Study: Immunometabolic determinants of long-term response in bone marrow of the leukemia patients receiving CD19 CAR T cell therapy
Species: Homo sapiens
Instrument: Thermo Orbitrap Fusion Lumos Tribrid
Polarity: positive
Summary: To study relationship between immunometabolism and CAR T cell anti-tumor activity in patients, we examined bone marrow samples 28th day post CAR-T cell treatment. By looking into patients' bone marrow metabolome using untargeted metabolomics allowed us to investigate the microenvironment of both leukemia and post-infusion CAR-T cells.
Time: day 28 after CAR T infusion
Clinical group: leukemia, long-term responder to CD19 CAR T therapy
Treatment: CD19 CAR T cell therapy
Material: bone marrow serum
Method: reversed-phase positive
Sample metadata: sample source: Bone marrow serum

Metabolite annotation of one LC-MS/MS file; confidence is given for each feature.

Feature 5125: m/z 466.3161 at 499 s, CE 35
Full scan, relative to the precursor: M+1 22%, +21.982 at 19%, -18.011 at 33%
+++ above 30% of base peak: 76.039 [C2H6NO2+] 158.081 [C7H12NO3+ (*C(C)CCC(O)=NCC(=O)O)] 209.132 [C16H17+] 213.163 [C16H21+] 227.143 [C16H19O+] 319.241 [C24H31+] 337.252 [C24H33O+] 412.284 [C26H38NO3+ (loss of 3 H2O)] | ++ 10-30%: 81.070 [C6H9+] 95.085 [C7H11+] 105.070 [C8H9+] 107.085 [C8H11+] 119.085 [C9H11+] 121.101 [C9H13+] 123.080 131.085 [C10H11+] 133.101 [C10H13+] 143.085 [C11H11+] 157.101 [C12H13+] 159.116 [C12H15+] 161.132 [C12H17+] 171.116 [C13H15+] 185.132 [C14H17+] 199.148 [C15H19+] 211.148 [C16H19+] 225.163 [C17H21+] 227.179 [C17H23+] 430.295 [C26H40NO4+ (loss of 2 H2O)]
ID: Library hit: glycocholic acid; C26H43NO6; [M+H]+; C(N=C(O)CCC(C)C1CCC2C3C(O)CC4CC(O)CCC4(C)C3CC(O)C12C)C(=O)O. Compound class: Lipids and lipid-like molecules > Steroids and steroid derivatives.

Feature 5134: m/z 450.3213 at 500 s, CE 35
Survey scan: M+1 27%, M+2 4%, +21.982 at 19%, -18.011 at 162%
+++ above 30% of base peak: 76.039 [C2H6NO2+] 89.059 95.085 [C7H11+] 107.085 [C8H11+] 133.101 [C10H13+] 135.116 [C10H15+] 147.116 [C11H15+] 149.132 [C11H17+] 158.081 [C7H12NO3+] 161.132 [C12H17+] 175.148 [C13H19+] 201.163 [C15H21+] 215.179 [C16H23+] 321.257 [C24H33+] 339.268 [C24H35O+] 414.300 [C26H40NO3+ (loss of 2 H2O)] | ++ 10-30%: 59.049 81.070 [C6H9+] 85.064 [C5H9O+] 93.070 [C7H9+] 105.069 [C8H9+] 109.101 [C8H13+] 119.085 [C9H11+] 121.101 [C9H13+] 159.116 [C12H15+] 177.127 [C12H17O+] 189.163 [C14H21+] 211.148 [C16H19+]
ID: Neutral formula C26H43NO5 ([M+H]+); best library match Glycoursodeoxycholic acid, SMILES CC(CCC(=O)NCC(=O)O)C1CCC2C3C(O)CC4CC(O)CCC4(C)C3CCC12C. The isomer glycodeoxycholic acid (CC(CCC(=O)NCC(=O)O)C1CCC2C3CCC4CC(O)CCC4(C)C3CC(O)C12C) fits about as well.

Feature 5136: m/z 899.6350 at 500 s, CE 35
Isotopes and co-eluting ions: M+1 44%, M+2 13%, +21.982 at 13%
+++ above 30% of base peak: 414.299 [C26H40NO3+] | ++ 10-30%: 321.257 [C24H33+] 339.267 [C24H35O+] 432.310 [C26H42NO4+] | + below 10%: 76.039 [C2H6NO2+] 84.080 [C5H10N+] 102.054 119.085 120.081 121.101 129.102 133.100 135.117 147.116 [C11H15+] 149.132 158.080 159.116 161.132 163.148 175.148 177.127 197.133 201.163 [C15H21+] 215.179 [C16H23+] 238.143 252.159 414.274 450.320 [C26H44NO5+]
ID: Composition C52H87N2O10+; not identified further. (p = 1.00).
Possible structures for C26H43NO5 [2M+H]+ (probability): 0.30 glycodeoxycholic acid, CC(CCC(=O)NCC(=O)O)C1CCC2C3CCC4CC(O)CCC4(C)C3CC(O)C12C; 0.29 Glycoursodeoxycholic acid, CC(CCC(=O)NCC(=O)O)C1CCC2C3C(O)CC4CC(O)CCC4(C)C3CCC12C; 0.04 Glycohyodeoxycholic acid, CC(CCC(=O)NCC(=O)O)C1CCC2C3CC(O)C4CC(O)CCC4(C)C3CCC12C; 0.37 other

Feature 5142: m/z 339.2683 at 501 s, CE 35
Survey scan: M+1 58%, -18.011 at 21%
+++ above 30% of base peak: 55.054 [C4H7+] 69.070 [C5H9+] 81.070 [C6H9+] 89.059 93.070 [C7H9+] 95.085 [C7H11+] 105.069 [C8H9+] 107.086 [C8H11+] 109.101 [C8H13+] 111.080 [C7H11O+] 119.085 [C9H11+] 121.101 [C9H13+] 123.080 [C8H11O+] 133.101 [C10H13+] 137.057 145.101 [C11H13+] 147.116 [C11H15+] 161.132 [C12H17+] 173.132 [C13H17+] 177.126 [C12H17O+] 209.078 321.258 [C24H33+ (loss of H2O)] 339.268 [C24H35O+ precursor] | ++ 10-30%: 82.078 85.065 [C5H9O+] 123.872 159.116 [C12H15+]
ID: Ion formula probably C24H35O+. May be an in-source fragment. (p = 0.80)

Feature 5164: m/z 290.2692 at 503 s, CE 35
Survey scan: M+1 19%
+++ above 30% of base peak: 56.049 [C3H6N+] 74.060 [C3H8NO+] 88.075 [C4H10NO+] 242.247 [C15H32NO+ (loss of CH4O2)] 290.268 [C16H36NO3+ precursor] | ++ 10-30%: 57.070 [C4H9+] 58.065 [C3H8N+] 118.086 [C5H12NO2+] 122.081 [C4H12NO3+] | + below 10%: 55.054 60.044 [C2H6NO+] 68.049 71.085 [C5H11+] 75.026 81.069 83.085 85.101 86.060 [C4H8NO+] 93.036 104.070 109.064 111.044 121.101 123.080 127.075 145.068 169.085 255.177
ID: Composition C16H36NO3+; not identified further. Likely class: Organonitrogen compounds. (p = 0.99)
